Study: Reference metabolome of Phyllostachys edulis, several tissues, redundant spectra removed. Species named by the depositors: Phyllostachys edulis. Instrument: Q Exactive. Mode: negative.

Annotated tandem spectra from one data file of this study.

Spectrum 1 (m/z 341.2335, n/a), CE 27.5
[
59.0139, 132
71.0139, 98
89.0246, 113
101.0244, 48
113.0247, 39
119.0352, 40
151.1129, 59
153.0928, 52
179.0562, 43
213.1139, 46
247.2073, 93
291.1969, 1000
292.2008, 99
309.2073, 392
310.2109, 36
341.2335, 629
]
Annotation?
C19H33O5-; most likely C19H34O5 as [M-H]-. No structure assigned.
Chance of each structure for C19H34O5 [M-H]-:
19% 13-Hydroxy-9-methoxy-10-oxo-11-octadecenoic acid, CCCCCC(O)C=CC(=O)C(CCCCCCCC(=O)O)OC
4% 9-hydroxy-13-methoxy-12-oxooctadec-10-enoic acid, CCCCCC(OC)C(=O)C=CC(O)CCCCCCCC(=O)O
77% other
Peaks:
341.2335: precursor
309.2073: C18H29O4- (CH4O lost)
291.1969: C18H27O3- (CH6O2 lost)
247.2073: C17H27O- (C2H6O4 lost)
213.1139: C11H17O4- (C8H16O lost)
153.0928: C9H13O2- (C10H20O3 lost)
151.1129: C10H15O- (C9H18O4 lost)
119.0352: C4H7O4-
101.0244: C4H5O3-
89.0246: C3H5O3-
71.0139: C3H3O2-
59.0139: C2H3O2-

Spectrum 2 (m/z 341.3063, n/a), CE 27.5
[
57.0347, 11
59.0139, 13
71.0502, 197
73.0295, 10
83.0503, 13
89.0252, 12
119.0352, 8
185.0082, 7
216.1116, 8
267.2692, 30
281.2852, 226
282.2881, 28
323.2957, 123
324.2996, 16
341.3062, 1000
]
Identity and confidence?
The ion is C21H41O3-.
Peaks:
341.3062: precursor
323.2957: C21H39O2- (H2O lost)
281.2852: C19H37O- (C2H4O2 lost)
267.2692: C18H35O- (C3H6O2 lost)
89.0252: C3H5O3-
83.0503: C5H7O-
73.0295: C3H5O2-
71.0502: C4H7O-
59.0139: C2H3O2-
57.0347: C3H5O-

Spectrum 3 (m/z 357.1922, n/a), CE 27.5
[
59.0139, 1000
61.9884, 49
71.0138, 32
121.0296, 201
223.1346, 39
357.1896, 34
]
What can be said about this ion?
The ion is C18H29O7-.
Peaks:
357.1896: precursor
121.0296: C7H5O2-
59.0139: C2H3O2-

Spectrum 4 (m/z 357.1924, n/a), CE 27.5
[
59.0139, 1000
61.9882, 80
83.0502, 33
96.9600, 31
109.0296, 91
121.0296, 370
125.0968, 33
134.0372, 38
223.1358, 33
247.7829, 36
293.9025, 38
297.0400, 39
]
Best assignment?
The ion is C18H29O7-.
Peaks:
121.0296: C7H5O2-
109.0296: C6H5O2-
59.0139: C2H3O2-

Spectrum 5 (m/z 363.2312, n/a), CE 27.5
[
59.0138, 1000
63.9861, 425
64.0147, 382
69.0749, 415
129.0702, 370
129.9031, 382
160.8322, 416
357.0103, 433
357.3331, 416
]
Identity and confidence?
No confident match or formula.

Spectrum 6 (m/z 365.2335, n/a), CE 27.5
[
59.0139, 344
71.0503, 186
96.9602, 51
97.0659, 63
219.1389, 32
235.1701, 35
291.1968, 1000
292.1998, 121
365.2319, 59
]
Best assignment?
The ion is C21H33O5-.
Peaks:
365.2319: precursor
291.1968: C18H27O3- (C3H6O2 lost)
97.0659: C6H9O-
71.0503: C4H7O-
59.0139: C2H3O2-

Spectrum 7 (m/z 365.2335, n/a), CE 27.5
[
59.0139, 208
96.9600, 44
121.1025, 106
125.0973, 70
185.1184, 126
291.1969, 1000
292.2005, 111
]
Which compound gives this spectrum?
The ion is C21H33O5-.
Peaks:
291.1969: C18H27O3- (C3H6O2 lost)
185.1184: C10H17O3- (C11H16O2 lost)
125.0973: C8H13O-
121.1025: C9H13-
59.0139: C2H3O2-

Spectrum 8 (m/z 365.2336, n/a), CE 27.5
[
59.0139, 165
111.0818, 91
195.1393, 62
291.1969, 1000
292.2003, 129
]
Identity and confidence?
The ion is C21H33O5-. Class: Fatty Acyls.
Peaks:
291.1969: C18H27O3- (C3H6O2 lost)
195.1393: C12H19O2- (C9H14O3 lost)
111.0818: C7H11O-
59.0139: C2H3O2-

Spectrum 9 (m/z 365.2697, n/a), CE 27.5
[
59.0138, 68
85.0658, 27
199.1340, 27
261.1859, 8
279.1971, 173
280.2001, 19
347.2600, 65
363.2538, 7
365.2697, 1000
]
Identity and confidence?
The ion is C22H37O4-.
Peaks:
365.2697: precursor
347.2600: C22H35O3- (H2O lost)
279.1971: C17H27O3- (C5H10O lost)
261.1859: C17H25O2- (C5H12O2 lost)
199.1340: C11H19O3- (C11H18O lost)
85.0658: C5H9O-
59.0138: C2H3O2-

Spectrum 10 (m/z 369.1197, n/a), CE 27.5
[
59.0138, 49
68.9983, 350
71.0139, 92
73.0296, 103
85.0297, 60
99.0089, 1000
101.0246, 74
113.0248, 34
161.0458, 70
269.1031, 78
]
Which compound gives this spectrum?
C17H21O9-; most likely C17H22O9 as [M-H]-. No structure assigned.
Peaks:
269.1031: C13H17O6- (C4H4O3 lost)
161.0458: C6H9O5-
101.0246: C4H5O3-
99.0089: C4H3O3-
85.0297: C4H5O2-
73.0296: C3H5O2-
71.0139: C3H3O2-
68.9983: C3HO2-
59.0138: C2H3O2-

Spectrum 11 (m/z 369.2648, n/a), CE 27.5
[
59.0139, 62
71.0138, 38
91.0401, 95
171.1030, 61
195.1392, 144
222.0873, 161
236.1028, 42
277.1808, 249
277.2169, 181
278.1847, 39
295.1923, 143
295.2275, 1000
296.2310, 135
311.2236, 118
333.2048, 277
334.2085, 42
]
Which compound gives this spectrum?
The ion is C21H37O5-.
Peaks:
311.2236: C18H31O4- (C3H6O lost)
295.2275: C18H31O3- (C3H6O2 lost)
295.1923: C17H27O4- (C4H10O lost)
277.2169: C18H29O2- (C3H8O3 lost)
195.1392: C12H19O2- (C9H18O3 lost)
171.1030: C9H15O3- (C12H22O2 lost)
91.0401: C3H7O3-
59.0139: C2H3O2-

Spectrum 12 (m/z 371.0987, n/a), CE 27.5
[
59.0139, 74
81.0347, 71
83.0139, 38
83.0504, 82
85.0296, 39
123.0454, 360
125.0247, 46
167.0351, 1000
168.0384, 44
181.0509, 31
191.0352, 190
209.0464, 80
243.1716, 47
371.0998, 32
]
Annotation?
C16H19O10-; most likely C16H20O10 as [M-H]-. No structure assigned.
Peaks:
371.0998: precursor
209.0464: C10H9O5- (C6H10O5 lost)
191.0352: C10H7O4- (C6H12O6 lost)
167.0351: C8H7O4-
125.0247: C6H5O3-
123.0454: C7H7O2-
83.0504: C5H7O-
81.0347: C5H5O-
59.0139: C2H3O2-

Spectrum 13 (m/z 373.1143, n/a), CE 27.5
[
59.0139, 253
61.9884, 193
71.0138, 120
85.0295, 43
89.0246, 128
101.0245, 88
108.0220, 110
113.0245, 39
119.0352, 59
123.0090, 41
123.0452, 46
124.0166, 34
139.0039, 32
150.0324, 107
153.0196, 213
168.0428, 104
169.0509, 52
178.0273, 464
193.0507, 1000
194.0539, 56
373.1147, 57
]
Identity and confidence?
The ion is C16H21O10-.
Peaks:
373.1147: precursor
193.0507: C10H9O4- (C6H12O6 lost)
178.0273: C9H6O4-•
169.0509: C8H9O4-
168.0428: C8H8O4-•
153.0196: C7H5O4-
150.0324: C8H6O3-•
123.0452: C7H7O2-
119.0352: C4H7O4-
108.0220: C6H4O2-•
101.0245: C4H5O3-
89.0246: C3H5O3-
85.0295: C4H5O2-
71.0138: C3H3O2-
59.0139: C2H3O2-

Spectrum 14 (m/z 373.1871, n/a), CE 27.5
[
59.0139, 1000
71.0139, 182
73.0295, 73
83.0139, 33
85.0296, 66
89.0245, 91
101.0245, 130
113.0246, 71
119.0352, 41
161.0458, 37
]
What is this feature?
C18H29O8-; most likely C18H30O8 as [M-H]-. No structure assigned.
Peaks:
119.0352: C4H7O4-
113.0246: C5H5O3-
101.0245: C4H5O3-
89.0245: C3H5O3-
85.0296: C4H5O2-
73.0295: C3H5O2-
71.0139: C3H3O2-
59.0139: C2H3O2-

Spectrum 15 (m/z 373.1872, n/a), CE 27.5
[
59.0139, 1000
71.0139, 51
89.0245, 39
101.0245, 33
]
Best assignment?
C18H29O8-; most likely C18H30O8 as [M-H]-. No structure assigned.
Peaks:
71.0139: C3H3O2-
59.0139: C2H3O2-

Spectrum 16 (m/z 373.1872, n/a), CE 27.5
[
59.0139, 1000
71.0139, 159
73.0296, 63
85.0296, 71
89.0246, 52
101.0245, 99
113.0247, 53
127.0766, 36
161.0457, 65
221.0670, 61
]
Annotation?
C18H29O8-; most likely C18H30O8 as [M-H]-. No structure assigned.
Peaks:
221.0670: C8H13O7- (C10H16O lost)
161.0457: C6H9O5-
113.0247: C5H5O3-
101.0245: C4H5O3-
89.0246: C3H5O3-
85.0296: C4H5O2-
73.0296: C3H5O2-
71.0139: C3H3O2-
59.0139: C2H3O2-

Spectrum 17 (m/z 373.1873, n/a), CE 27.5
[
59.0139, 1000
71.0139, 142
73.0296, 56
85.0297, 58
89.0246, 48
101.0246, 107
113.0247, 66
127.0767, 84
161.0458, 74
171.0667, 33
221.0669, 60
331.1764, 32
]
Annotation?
C18H29O8-; most likely C18H30O8 as [M-H]-. No structure assigned.
Peaks:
221.0669: C8H13O7- (C10H16O lost)
161.0458: C6H9O5-
127.0767: C7H11O2-
113.0247: C5H5O3-
101.0246: C4H5O3-
89.0246: C3H5O3-
85.0297: C4H5O2-
73.0296: C3H5O2-
71.0139: C3H3O2-
59.0139: C2H3O2-

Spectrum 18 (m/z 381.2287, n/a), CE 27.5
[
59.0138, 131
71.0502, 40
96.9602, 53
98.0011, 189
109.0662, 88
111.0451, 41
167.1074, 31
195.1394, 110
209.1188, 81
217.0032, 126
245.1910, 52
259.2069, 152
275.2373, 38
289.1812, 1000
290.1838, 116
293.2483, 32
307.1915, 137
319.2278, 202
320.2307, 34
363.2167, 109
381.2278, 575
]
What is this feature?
The ion is C21H33O6-.
Peaks:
381.2278: precursor
319.2278: C20H31O3- (CH2O3 lost)
307.1915: C18H27O4- (C3H6O2 lost)
289.1812: C18H25O3- (C3H8O3 lost)
259.2069: C18H27O- (C3H6O5 lost)
245.1910: C17H25O- (C4H8O5 lost)
209.1188: C12H17O3- (C9H16O3 lost)
195.1394: C12H19O2- (C9H14O4 lost)
111.0451: C6H7O2-
109.0662: C7H9O-
98.0011: C4H2O3-•
71.0502: C4H7O-
59.0138: C2H3O2-
